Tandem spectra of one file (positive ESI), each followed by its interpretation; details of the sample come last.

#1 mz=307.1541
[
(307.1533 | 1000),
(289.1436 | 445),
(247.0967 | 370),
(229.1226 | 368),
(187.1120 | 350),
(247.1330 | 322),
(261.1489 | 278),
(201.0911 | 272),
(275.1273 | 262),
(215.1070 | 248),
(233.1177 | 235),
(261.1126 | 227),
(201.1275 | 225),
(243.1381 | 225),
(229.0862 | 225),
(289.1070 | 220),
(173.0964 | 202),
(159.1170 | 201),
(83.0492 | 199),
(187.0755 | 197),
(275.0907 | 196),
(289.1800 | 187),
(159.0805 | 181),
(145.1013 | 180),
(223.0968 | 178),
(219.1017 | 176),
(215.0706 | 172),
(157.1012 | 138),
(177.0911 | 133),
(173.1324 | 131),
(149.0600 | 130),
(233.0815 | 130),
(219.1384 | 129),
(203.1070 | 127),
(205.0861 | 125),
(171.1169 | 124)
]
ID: Ion formula C17H23O5+; adduct and structure open. tR 15.0 min.
Peak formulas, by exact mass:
  83.0492: C5H7O+
  145.1013: C11H13+
  149.0600: C9H9O2+
  157.1012: C12H13+
  159.0805: C11H11O+
  159.1170: C12H15+
  171.1169: C13H15+
  173.0964: C12H13O+
  173.1324: C13H17+
  177.0911: C11H13O2+
  187.0755: C12H11O2+
  187.1120: C13H15O+
  201.0911: C13H13O2+
  201.1275: C14H17O+
  203.1070: C13H15O2+
  205.0861: C12H13O3+
  215.1070: C14H15O2+
  219.1017: C13H15O3+
  219.1384: C14H19O2+
  223.0968: C12H15O4+
  229.0862: C14H13O3+
  229.1226: C15H17O2+
  233.0815: C13H13O4+
  233.1177: C14H17O3+
  243.1381: C16H19O2+
  247.0967: C14H15O4+
  247.1330: C15H19O3+
  261.1126: C15H17O4+
  261.1489: C16H21O3+
  275.1273: C16H19O4+
  289.1436: C17H21O4+
  307.1533: C17H23O5+ (precursor)

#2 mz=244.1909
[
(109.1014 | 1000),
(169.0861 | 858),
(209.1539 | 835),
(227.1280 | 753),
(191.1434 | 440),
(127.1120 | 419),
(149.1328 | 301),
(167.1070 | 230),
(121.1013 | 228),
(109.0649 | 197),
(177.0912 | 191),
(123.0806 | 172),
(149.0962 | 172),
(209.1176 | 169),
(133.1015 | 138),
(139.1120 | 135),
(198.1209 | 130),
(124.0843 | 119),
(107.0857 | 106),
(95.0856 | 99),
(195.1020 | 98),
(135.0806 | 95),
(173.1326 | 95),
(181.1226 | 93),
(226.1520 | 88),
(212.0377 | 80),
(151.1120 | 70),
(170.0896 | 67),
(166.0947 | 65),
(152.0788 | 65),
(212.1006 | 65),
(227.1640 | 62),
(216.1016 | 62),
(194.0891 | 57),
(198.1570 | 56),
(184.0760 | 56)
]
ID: Likely formula C13H22O3 ([M+NH4]+, ion C13H26NO3+). tR 15.0 min.
Peak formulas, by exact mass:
  95.0856: C7H11+
  107.0857: C8H11+
  109.0649: C7H9O+
  109.1014: C8H13+
  121.1013: C9H13+
  123.0806: C8H11O+
  127.1120: C8H15O+
  133.1015: C10H13+
  139.1120: C9H15O+
  149.0962: C10H13O+
  149.1328: C11H17+
  151.1120: C10H15O+
  167.1070: C10H15O2+
  173.1326: C13H17+
  181.1226: C11H17O2+
  191.1434: C13H19O+
  209.1539: C13H21O2+
  227.1640: C13H23O3+

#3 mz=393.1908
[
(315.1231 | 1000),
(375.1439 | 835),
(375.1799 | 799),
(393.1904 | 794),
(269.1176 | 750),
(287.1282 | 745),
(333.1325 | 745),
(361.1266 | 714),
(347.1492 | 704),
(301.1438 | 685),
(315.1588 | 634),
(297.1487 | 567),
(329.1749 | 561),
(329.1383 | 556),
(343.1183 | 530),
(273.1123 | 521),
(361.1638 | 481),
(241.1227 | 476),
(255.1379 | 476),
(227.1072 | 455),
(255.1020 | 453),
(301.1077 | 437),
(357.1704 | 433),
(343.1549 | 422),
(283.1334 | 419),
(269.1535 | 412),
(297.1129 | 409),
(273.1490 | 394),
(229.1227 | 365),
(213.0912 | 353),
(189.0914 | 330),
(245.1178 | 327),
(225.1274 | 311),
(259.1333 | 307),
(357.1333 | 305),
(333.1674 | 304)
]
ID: Ion formula C21H29O7+; adduct and structure open. tR 15.0 min.
Peak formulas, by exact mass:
  189.0914: C12H13O2+
  213.0912: C14H13O2+
  225.1274: C16H17O+
  227.1072: C15H15O2+
  229.1227: C15H17O2+
  241.1227: C16H17O2+
  245.1178: C15H17O3+
  255.1379: C17H19O2+
  259.1333: C16H19O3+
  269.1535: C18H21O2+
  273.1123: C16H17O4+
  273.1490: C17H21O3+
  283.1334: C18H19O3+
  287.1282: C17H19O4+
  297.1129: C18H17O4+
  297.1487: C19H21O3+
  301.1438: C18H21O4+
  315.1231: C18H19O5+
  315.1588: C19H23O4+
  329.1383: C19H21O5+
  329.1749: C20H25O4+
  343.1549: C20H23O5+
  347.1492: C19H23O6+
  357.1704: C21H25O5+
  375.1799: C21H27O6+
  393.1904: C21H29O7+ (precursor)

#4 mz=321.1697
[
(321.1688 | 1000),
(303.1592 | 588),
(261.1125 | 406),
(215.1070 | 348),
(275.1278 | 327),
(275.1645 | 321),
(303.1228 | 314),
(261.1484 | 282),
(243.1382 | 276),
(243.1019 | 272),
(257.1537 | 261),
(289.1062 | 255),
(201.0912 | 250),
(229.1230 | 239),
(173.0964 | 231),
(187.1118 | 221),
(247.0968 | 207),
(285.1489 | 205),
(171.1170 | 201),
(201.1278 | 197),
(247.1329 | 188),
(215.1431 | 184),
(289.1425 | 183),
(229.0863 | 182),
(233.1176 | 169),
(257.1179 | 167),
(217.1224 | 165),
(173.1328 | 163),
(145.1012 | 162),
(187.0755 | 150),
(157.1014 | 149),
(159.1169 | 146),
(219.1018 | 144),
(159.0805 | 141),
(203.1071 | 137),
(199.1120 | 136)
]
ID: Ion formula C18H25O5+; adduct and structure open. tR 15.1 min.
Peak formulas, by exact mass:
  145.1012: C11H13+
  157.1014: C12H13+
  159.0805: C11H11O+
  159.1169: C12H15+
  171.1170: C13H15+
  173.0964: C12H13O+
  173.1328: C13H17+
  187.0755: C12H11O2+
  187.1118: C13H15O+
  199.1120: C14H15O+
  201.0912: C13H13O2+
  201.1278: C14H17O+
  203.1071: C13H15O2+
  215.1070: C14H15O2+
  215.1431: C15H19O+
  217.1224: C14H17O2+
  219.1018: C13H15O3+
  229.1230: C15H17O2+
  233.1176: C14H17O3+
  243.1019: C15H15O3+
  243.1382: C16H19O2+
  247.0968: C14H15O4+
  247.1329: C15H19O3+
  257.1179: C16H17O3+
  257.1537: C17H21O2+
  261.1125: C15H17O4+
  261.1484: C16H21O3+
  275.1278: C16H19O4+
  275.1645: C17H23O3+
  285.1489: C18H21O3+
  303.1592: C18H23O4+
  321.1688: C18H25O5+ (precursor)

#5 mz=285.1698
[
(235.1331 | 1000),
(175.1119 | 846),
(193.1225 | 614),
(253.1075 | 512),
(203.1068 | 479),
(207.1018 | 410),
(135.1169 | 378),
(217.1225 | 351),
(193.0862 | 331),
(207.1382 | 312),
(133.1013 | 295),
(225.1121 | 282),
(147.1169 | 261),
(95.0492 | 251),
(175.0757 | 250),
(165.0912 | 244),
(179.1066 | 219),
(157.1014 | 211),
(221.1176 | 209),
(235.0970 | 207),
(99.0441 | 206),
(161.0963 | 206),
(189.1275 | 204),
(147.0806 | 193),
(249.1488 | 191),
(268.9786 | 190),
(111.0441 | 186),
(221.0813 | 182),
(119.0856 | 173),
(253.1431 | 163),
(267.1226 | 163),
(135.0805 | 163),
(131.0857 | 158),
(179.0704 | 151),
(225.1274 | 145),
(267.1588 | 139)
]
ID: Likely formula C15H24O5 ([M+H]+, ion C15H25O5+). tR 15.1 min.
Peak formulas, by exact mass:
  95.0492: C6H7O+
  99.0441: C5H7O2+
  111.0441: C6H7O2+
  119.0856: C9H11+
  131.0857: C10H11+
  133.1013: C10H13+
  135.0805: C9H11O+
  135.1169: C10H15+
  147.0806: C10H11O+
  147.1169: C11H15+
  157.1014: C12H13+
  165.0912: C10H13O2+
  175.1119: C12H15O+
  179.1066: C11H15O2+
  189.1275: C13H17O+
  193.1225: C12H17O2+
  203.1068: C13H15O2+
  207.1018: C12H15O3+
  207.1382: C13H19O2+
  217.1225: C14H17O2+
  221.1176: C13H17O3+
  225.1121: C12H17O4+
  235.1331: C14H19O3+
  249.1488: C15H21O3+
  253.1431: C14H21O4+
  267.1588: C15H23O4+

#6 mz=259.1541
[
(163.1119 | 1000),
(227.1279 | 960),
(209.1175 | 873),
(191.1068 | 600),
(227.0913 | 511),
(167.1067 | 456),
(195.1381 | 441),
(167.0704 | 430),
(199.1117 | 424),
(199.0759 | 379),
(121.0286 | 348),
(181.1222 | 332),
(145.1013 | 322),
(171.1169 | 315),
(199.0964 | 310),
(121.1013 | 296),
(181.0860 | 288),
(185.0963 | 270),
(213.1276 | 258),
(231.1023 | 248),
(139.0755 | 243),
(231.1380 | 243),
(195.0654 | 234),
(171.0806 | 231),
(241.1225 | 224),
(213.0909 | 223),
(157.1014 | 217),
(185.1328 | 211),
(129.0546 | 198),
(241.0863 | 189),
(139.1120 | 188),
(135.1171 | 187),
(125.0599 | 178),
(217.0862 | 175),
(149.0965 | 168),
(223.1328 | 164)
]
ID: Likely formula C13H22O5 ([M+H]+, ion C13H23O5+). tR 15.1 min.
Peak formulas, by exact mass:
  121.0286: C7H5O2+
  121.1013: C9H13+
  125.0599: C7H9O2+
  129.0546: C6H9O3+
  135.1171: C10H15+
  139.0755: C8H11O2+
  139.1120: C9H15O+
  145.1013: C11H13+
  149.0965: C10H13O+
  157.1014: C12H13+
  163.1119: C11H15O+
  167.1067: C10H15O2+
  171.0806: C12H11O+
  181.0860: C10H13O3+
  181.1222: C11H17O2+
  191.1068: C12H15O2+
  195.1381: C12H19O2+
  199.0964: C10H15O4+
  209.1175: C12H17O3+
  223.1328: C13H19O3+
  227.1279: C12H19O4+

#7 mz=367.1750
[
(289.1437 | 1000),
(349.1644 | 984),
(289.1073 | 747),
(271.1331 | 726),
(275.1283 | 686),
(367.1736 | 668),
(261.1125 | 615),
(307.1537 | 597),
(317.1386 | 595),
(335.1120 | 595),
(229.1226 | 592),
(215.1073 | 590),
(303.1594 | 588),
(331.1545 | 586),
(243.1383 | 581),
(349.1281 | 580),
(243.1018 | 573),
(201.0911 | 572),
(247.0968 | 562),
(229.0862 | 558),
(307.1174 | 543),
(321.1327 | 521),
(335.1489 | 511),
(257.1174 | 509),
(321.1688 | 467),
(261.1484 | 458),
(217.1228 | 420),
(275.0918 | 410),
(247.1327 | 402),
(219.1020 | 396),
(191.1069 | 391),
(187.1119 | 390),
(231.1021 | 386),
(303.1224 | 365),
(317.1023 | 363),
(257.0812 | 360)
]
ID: Likely formula C19H26O7 ([M+H]+, ion C19H27O7+). tR 15.1 min.
Peak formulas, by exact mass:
  187.1119: C13H15O+
  191.1069: C12H15O2+
  201.0911: C13H13O2+
  215.1073: C14H15O2+
  217.1228: C14H17O2+
  219.1020: C13H15O3+
  229.1226: C15H17O2+
  231.1021: C14H15O3+
  243.1383: C16H19O2+
  247.0968: C14H15O4+
  247.1327: C15H19O3+
  257.1174: C16H17O3+
  261.1125: C15H17O4+
  261.1484: C16H21O3+
  271.1331: C17H19O3+
  275.1283: C16H19O4+
  289.1073: C16H17O5+
  289.1437: C17H21O4+
  303.1224: C17H19O5+
  303.1594: C18H23O4+
  307.1174: C16H19O6+
  307.1537: C17H23O5+
  317.1386: C18H21O5+
  321.1327: C17H21O6+
  331.1545: C19H23O5+
  335.1489: C18H23O6+
  349.1644: C19H25O6+
  367.1736: C19H27O7+ (precursor)

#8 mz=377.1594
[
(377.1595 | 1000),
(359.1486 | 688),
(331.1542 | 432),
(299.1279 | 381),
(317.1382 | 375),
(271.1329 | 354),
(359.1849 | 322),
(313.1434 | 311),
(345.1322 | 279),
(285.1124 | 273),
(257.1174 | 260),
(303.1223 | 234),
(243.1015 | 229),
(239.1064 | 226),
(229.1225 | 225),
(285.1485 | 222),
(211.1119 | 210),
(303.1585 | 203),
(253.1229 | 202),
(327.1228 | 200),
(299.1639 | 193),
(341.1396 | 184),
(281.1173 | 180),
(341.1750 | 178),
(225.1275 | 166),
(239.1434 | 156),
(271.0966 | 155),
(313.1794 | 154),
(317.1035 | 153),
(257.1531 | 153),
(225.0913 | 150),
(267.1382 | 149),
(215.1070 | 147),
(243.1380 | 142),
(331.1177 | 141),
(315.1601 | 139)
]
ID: Likely formula C20H24O7 ([M+H]+, ion C20H25O7+). tR 15.1 min.
Peak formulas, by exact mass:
  211.1119: C15H15O+
  215.1070: C14H15O2+
  225.0913: C15H13O2+
  225.1275: C16H17O+
  229.1225: C15H17O2+
  239.1064: C16H15O2+
  239.1434: C17H19O+
  243.1015: C15H15O3+
  243.1380: C16H19O2+
  253.1229: C17H17O2+
  257.1174: C16H17O3+
  257.1531: C17H21O2+
  267.1382: C18H19O2+
  271.0966: C16H15O4+
  271.1329: C17H19O3+
  281.1173: C18H17O3+
  285.1124: C17H17O4+
  285.1485: C18H21O3+
  299.1279: C18H19O4+
  299.1639: C19H23O3+
  303.1223: C17H19O5+
  303.1585: C18H23O4+
  313.1434: C19H21O4+
  315.1601: C19H23O4+
  317.1382: C18H21O5+
  327.1228: C19H19O5+
  331.1177: C18H19O6+
  331.1542: C19H23O5+
  341.1396: C20H21O5+
  359.1486: C20H23O6+
  377.1595: C20H25O7+ (precursor)

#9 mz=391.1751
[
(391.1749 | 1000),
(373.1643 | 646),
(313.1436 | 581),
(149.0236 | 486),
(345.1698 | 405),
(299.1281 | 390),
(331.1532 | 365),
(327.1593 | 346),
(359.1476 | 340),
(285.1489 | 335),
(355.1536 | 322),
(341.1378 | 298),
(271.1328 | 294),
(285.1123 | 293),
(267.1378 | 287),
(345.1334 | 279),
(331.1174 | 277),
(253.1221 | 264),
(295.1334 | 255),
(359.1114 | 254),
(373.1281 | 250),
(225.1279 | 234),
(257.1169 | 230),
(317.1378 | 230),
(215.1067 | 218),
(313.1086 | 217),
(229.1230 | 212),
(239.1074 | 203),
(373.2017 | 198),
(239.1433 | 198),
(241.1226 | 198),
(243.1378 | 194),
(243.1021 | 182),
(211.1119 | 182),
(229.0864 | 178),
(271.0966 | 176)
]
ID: Likely formula C21H26O7 ([M+H]+, ion C21H27O7+). tR 15.1 min.
Peak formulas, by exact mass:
  149.0236: C8H5O3+
  211.1119: C15H15O+
  215.1067: C14H15O2+
  225.1279: C16H17O+
  229.0864: C14H13O3+
  229.1230: C15H17O2+
  239.1074: C16H15O2+
  239.1433: C17H19O+
  241.1226: C16H17O2+
  243.1021: C15H15O3+
  243.1378: C16H19O2+
  253.1221: C17H17O2+
  257.1169: C16H17O3+
  267.1378: C18H19O2+
  271.0966: C16H15O4+
  271.1328: C17H19O3+
  285.1123: C17H17O4+
  285.1489: C18H21O3+
  295.1334: C19H19O3+
  299.1281: C18H19O4+
  313.1436: C19H21O4+
  317.1378: C18H21O5+
  327.1593: C20H23O4+
  331.1174: C18H19O6+
  341.1378: C20H21O5+
  345.1334: C19H21O6+
  345.1698: C20H25O5+
  355.1536: C21H23O5+
  373.1643: C21H25O6+
  391.1749: C21H27O7+ (precursor)

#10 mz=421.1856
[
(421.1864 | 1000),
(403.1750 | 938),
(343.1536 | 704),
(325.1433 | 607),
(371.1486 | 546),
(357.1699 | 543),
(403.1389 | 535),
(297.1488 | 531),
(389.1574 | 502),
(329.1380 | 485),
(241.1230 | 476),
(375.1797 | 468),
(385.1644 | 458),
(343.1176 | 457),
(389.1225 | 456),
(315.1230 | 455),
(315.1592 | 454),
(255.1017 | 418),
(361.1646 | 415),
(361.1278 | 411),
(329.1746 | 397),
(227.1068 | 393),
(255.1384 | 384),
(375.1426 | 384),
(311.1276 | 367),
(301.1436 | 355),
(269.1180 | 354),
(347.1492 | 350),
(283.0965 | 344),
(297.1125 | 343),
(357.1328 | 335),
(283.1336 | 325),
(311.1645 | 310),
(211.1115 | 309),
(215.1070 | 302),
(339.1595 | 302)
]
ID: Likely formula C22H28O8 ([M+H]+, ion C22H29O8+). tR 15.1 min.
Peak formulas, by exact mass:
  211.1115: C15H15O+
  215.1070: C14H15O2+
  227.1068: C15H15O2+
  241.1230: C16H17O2+
  255.1017: C16H15O3+
  255.1384: C17H19O2+
  269.1180: C17H17O3+
  283.1336: C18H19O3+
  297.1488: C19H21O3+
  301.1436: C18H21O4+
  311.1276: C19H19O4+
  311.1645: C20H23O3+
  315.1230: C18H19O5+
  315.1592: C19H23O4+
  325.1433: C20H21O4+
  329.1380: C19H21O5+
  329.1746: C20H25O4+
  339.1595: C21H23O4+
  343.1176: C19H19O6+
  343.1536: C20H23O5+
  347.1492: C19H23O6+
  357.1328: C20H21O6+
  357.1699: C21H25O5+
  361.1278: C19H21O7+
  361.1646: C20H25O6+
  371.1486: C21H23O6+
  375.1797: C21H27O6+
  385.1644: C22H25O6+
  403.1750: C22H27O7+
  421.1864: C22H29O8+ (precursor)

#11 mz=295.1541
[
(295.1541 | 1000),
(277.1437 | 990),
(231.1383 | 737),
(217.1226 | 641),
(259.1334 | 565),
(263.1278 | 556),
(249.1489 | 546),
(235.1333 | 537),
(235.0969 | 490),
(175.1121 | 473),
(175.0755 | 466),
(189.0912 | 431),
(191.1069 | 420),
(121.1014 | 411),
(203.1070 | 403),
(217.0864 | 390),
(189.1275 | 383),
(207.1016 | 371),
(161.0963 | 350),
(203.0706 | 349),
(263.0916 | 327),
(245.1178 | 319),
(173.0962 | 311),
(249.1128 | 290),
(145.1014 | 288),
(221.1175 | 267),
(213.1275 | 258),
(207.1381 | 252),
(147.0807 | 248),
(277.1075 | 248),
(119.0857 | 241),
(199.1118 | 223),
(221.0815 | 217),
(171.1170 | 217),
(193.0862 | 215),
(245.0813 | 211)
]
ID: Likely formula C16H22O5 ([M+H]+, ion C16H23O5+). tR 15.1 min.
Peak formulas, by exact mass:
  119.0857: C9H11+
  121.1014: C9H13+
  145.1014: C11H13+
  147.0807: C10H11O+
  161.0963: C11H13O+
  171.1170: C13H15+
  173.0962: C12H13O+
  175.0755: C11H11O2+
  175.1121: C12H15O+
  189.0912: C12H13O2+
  189.1275: C13H17O+
  191.1069: C12H15O2+
  193.0862: C11H13O3+
  199.1118: C14H15O+
  203.1070: C13H15O2+
  207.1016: C12H15O3+
  207.1381: C13H19O2+
  213.1275: C15H17O+
  217.0864: C13H13O3+
  217.1226: C14H17O2+
  221.0815: C12H13O4+
  221.1175: C13H17O3+
  231.1383: C15H19O2+
  235.0969: C13H15O4+
  235.1333: C14H19O3+
  245.1178: C15H17O3+
  249.1128: C14H17O4+
  249.1489: C15H21O3+
  259.1334: C16H19O3+
  263.1278: C15H19O4+
  277.1437: C16H21O4+
  295.1541: C16H23O5+ (precursor)
Candidates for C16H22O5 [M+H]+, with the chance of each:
  C=C1C(=O)OC2OC3(C)CCC4C(C)CCC1(C)C24OO3 (0.15)
  COC(=O)C1=CC2C(C(C)C)CCC3(CO3)C2C(=O)OC1 (0.05)
  CC=C1C(=O)OC2OC3(C)CCC4C(C)CCC1C24OO3 (0.04)
  other (0.76)

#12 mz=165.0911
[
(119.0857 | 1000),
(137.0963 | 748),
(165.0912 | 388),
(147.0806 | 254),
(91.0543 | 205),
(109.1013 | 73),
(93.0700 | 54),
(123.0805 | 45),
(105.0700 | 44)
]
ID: Ion formula C10H13O2+; adduct and structure open. tR 15.2 min.
Peak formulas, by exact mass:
  91.0543: C7H7+
  93.0700: C7H9+
  105.0700: C8H9+
  109.1013: C8H13+
  119.0857: C9H11+
  123.0805: C8H11O+
  137.0963: C9H13O+
  147.0806: C10H11O+
  165.0912: C10H13O2+ (precursor)

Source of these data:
Listed for the study as a whole: Synechococcus, environmental samples
MS platform: Q Exactive HF
Preparation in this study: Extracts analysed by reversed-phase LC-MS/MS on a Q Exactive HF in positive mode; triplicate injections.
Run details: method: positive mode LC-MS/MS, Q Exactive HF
Study: DOM Interlab-LCMS 2021 - Lab24
